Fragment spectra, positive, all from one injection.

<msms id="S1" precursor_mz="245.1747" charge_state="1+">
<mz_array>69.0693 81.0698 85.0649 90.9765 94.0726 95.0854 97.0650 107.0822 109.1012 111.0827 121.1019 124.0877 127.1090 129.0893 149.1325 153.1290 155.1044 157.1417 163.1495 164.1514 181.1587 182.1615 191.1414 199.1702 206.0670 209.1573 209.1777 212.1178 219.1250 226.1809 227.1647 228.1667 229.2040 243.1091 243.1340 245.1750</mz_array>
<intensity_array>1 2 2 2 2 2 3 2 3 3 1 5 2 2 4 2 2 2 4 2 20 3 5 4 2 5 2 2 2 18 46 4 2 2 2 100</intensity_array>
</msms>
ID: Composition C13H25O4+; not identified further. Estimated probability 0.99. Retention time: 8.4 min.
Chance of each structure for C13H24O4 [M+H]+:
Brassylic acid, O=C(O)CCCCCCCCCCCC(=O)O: 0.24
none of these: 0.76
Peaks:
81.0698: C6H9+
85.0649: C5H9O+
95.0854: C7H11+
97.0650: C6H9O+
109.1012: C8H13+
149.1325: C11H17+ loss of C2H8O4
181.1587: C12H21O+ loss of CH2O2 + H2O
199.1702: C12H23O2+ loss of CH2O2
227.1647: C13H23O3+ loss of H2O
245.1750: C13H25O4+ (precursor)

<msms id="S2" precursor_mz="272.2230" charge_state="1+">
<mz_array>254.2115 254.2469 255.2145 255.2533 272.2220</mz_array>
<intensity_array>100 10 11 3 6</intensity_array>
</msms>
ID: Composition C15H30NO3+; not identified further. Estimated probability 0.98. Retention time: 8.6 min.
Chance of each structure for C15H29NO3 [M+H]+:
CCCCCC(O)C=CCNCCCCCC(=O)O: 0.15
none of these: 0.85
Peaks:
254.2115: C15H28NO2+ loss of H2O
272.2220: C15H30NO3+ (precursor)

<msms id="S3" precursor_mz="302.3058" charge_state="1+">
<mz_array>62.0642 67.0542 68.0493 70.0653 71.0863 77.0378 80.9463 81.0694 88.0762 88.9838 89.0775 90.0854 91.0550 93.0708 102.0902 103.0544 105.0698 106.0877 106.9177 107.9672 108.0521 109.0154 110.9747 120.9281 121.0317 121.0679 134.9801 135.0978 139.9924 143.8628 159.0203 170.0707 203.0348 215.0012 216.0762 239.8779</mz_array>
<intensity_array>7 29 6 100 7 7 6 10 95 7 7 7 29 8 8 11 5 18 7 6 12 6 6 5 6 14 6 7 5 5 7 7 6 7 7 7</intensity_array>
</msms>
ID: Composition C18H40NO2+; not identified further. Estimated probability 0.97. Retention time: 9.7 min.
Chance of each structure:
2,2'-(Tetradecylimino)diethanol, CCCCCCCCCCCCCCN(CCO)CCO as [M+H]+: 0.10
stearic acid, CCCCCCCCCCCCCCCCCC(=O)O as [M+NH4]+: 0.05
none of these: 0.85
Peaks:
67.0542: C5H7+
68.0493: C4H6N+
70.0653: C4H8N+
71.0863: C5H11+
81.0694: C6H9+
88.0762: C4H10NO+
93.0708: C7H9+

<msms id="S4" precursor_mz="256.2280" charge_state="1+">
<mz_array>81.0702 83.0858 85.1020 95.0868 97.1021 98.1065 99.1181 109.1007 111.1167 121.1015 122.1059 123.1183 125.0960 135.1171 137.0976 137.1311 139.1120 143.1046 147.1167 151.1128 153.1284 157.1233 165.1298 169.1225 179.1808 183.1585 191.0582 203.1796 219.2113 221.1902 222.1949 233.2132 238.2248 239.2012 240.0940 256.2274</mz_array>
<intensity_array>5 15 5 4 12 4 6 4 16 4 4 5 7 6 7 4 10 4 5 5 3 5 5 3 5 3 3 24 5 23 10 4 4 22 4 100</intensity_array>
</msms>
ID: Composition C15H30NO2+; not identified further. Estimated probability 0.96. Retention time: 9.8 min.
Peaks:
81.0702: C6H9+
83.0858: C6H11+
85.1020: C6H13+
97.1021: C7H13+
109.1007: C8H13+
111.1167: C8H15+
121.1015: C9H13+
125.0960: C8H13O+
135.1171: C10H15+
139.1120: C9H15O+
153.1284: C10H17O+
157.1233: C9H17O2+ loss of C6H13N
169.1225: C10H17O2+ loss of C5H13N
203.1796: C15H23+ loss of 2 H2O + NH3
221.1902: C15H25O+ loss of H2O + NH3
239.2012: C15H27O2+ loss of NH3
256.2274: C15H30NO2+ (precursor)

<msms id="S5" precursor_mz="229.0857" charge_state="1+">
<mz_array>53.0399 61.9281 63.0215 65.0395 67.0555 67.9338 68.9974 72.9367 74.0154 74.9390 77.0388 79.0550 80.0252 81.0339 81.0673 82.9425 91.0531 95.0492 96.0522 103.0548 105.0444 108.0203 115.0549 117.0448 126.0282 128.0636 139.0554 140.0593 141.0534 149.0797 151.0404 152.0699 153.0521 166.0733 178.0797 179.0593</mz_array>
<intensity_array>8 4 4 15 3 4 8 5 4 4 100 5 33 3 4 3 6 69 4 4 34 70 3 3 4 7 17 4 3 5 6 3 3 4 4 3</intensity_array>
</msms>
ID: C14H13O3+; most likely C14H12O3 as [M+H]+. No structure assigned. Class: Benzene and substituted derivatives. Estimated probability 0.97. Retention time: 10.8 min.
Chance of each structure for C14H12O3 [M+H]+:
oxybenzone, COc1ccc(C(=O)c2ccccc2)c(O)c1: 0.37
none of these: 0.63
Peaks:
65.0395: C5H5+
68.9974: C3HO2+
77.0388: C6H5+
79.0550: C6H7+
80.0252: C5H4O+•
95.0492: C6H7O+
103.0548: C8H7+
108.0203: C6H4O2+•

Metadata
Acquired on: impact
Sample metadata: run type: blank; method: RP UPLC C18, Bruker impact II qTOF
Project: qTOF data for P. camemberti grown with E. coli or P. psychrophila
Keywords: cheese, fungi
